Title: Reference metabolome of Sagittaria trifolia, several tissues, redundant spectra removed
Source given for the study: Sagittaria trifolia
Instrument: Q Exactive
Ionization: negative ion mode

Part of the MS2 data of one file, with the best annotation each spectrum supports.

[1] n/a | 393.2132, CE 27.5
59.0138 100 C2H3O2-
333.1919 7 C16H29O7- (C2H4O2 lost)
71.0139 4 C3H3O2-
101.0247 4 C4H5O3-
161.0453 3
85.0294 3
73.0295 2
393.2138 2 C18H33O9- precursor
113.0249 2
61.9882 1
Assignment: Composition C18H33O9-; not identified further. Class: Fatty Acyls.

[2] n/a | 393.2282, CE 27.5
333.2071 100 C20H29O4- (C2H4O2 lost)
301.1806 12 C19H25O3- (C3H8O3 lost)
334.2092 10
219.1387 9 C14H19O2-
75.0087 5 C2H3O3-
59.0138 4
97.0661 4
299.2008 3
351.2177 2
135.0459 2
Assignment: Composition C22H33O6-; not identified further.

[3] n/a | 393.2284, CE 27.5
333.2075 100 C20H29O4- (C2H4O2 lost)
301.1800 32
61.9884 25
334.2099 12
350.2426 11
305.2122 11 C19H29O3- (C3H4O3 lost)
319.2279 10 C20H31O3- (C2H2O3 lost)
323.2220 7
273.1866 7 C18H25O2-
59.0136 6 C2H3O2-
Assignment: Composition C22H33O6-; not identified further.

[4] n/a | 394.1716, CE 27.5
61.9883 100
59.0137 5 C2H3O2-
119.0505 5 C8H7O-
145.0295 5 C9H5O2-
128.0801 3
127.0766 3
163.0402 2
231.1143 2
171.0665 2
101.0246 1
Assignment: The ion is best explained as C16H28NO10-.

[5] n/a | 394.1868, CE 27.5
61.9883 100
75.0086 21 C2H3O3-
312.2265 20
99.9258 15
171.1021 13 C9H15O3-
316.1970 10
59.0138 8 C2H3O2-
319.2239 7
320.2313 7
333.2071 6
Assignment: Composition C20H28NO7-; not identified further.

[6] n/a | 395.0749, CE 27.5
359.0982 100 C15H19O10- (HCl lost)
59.0138 36 C2H3O2-
197.0455 22 C9H9O5-
89.0245 16 C3H5O3-
71.0138 13 C3H3O2-
239.0559 12 C11H11O6-
360.1024 9
101.0244 8 C4H5O3-
153.0559 7 C8H9O3-
113.0248 6 C5H5O3-
Assignment: Likely formula C15H20O10 ([M+Cl]-, ion C15H20ClO10-).
Structure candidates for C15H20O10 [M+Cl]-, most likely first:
- COc1cc(C(=O)OCC2OC(O)C(O)C(O)C2O)cc(OC)c1O, p=0.13
- not listed, p=0.87

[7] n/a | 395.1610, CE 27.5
119.0503 100 C8H7O-
395.1608 94 C22H23N2O5- precursor
145.0295 73 C9H5O2-
163.0401 27 C9H7O3-
117.0347 21 C8H5O-
231.1138 20 C13H15N2O2-
174.0559 18 C10H8NO2-
275.1039 15 C14H15N2O4-
249.1242 11 C13H17N2O3-
59.0138 5 C2H3O2-
Assignment: Likely formula C22H24N2O5 ([M-H]-, ion C22H23N2O5-).

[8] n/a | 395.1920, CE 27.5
249.1343 100 C11H21O6-
101.0244 52 C4H5O3-
59.0138 40 C2H3O2-
71.0138 36 C3H3O2-
395.1945 29 C17H31O10- precursor
85.0295 22 C4H5O2-
73.0294 20 C3H5O2-
161.0457 17 C6H9O5-
113.0245 15 C5H5O3-
83.0139 15 C4H3O2-
Assignment: Composition C17H31O10-; not identified further.

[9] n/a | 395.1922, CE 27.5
249.1343 100 C11H21O6-
101.0245 49 C4H5O3-
59.0138 37 C2H3O2-
71.0138 35 C3H3O2-
395.1922 35 C17H31O10- precursor
85.0295 25 C4H5O2-
73.0295 21 C3H5O2-
161.0455 17 C6H9O5-
113.0246 16 C5H5O3-
83.0139 14 C4H3O2-
Assignment: Composition C17H31O10-; not identified further.

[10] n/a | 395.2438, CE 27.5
335.2227 100 C20H31O4- (C2H4O2 lost)
291.1973 51 C18H27O3-
261.2222 27 C18H29O-
273.2223 17 C19H29O-
336.2258 12
291.2317 7
292.1994 5
59.0137 5 C2H3O2-
61.9881 5
133.0294 4
Assignment: Composition C22H35O6-; not identified further.

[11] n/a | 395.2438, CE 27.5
335.2227 100 C20H31O4- (C2H4O2 lost)
61.9883 41
263.1650 31 C16H23O3-
336.2263 10
71.0501 10 C4H7O-
219.1754 7 C15H23O-
133.0298 3
177.0188 3
135.0453 3
59.0138 2
Assignment: Composition C22H35O6-; not identified further.

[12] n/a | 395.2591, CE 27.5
163.1129 100 C11H15O-
395.2589 98 C26H35O3- precursor
219.1391 35 C14H19O2-
57.0345 34 C3H5O-
164.1163 7
220.1415 3
337.2186 2
368.2150 2
389.0077 2
Assignment: Likely formula C26H36O3 ([M-H]-, ion C26H35O3-).
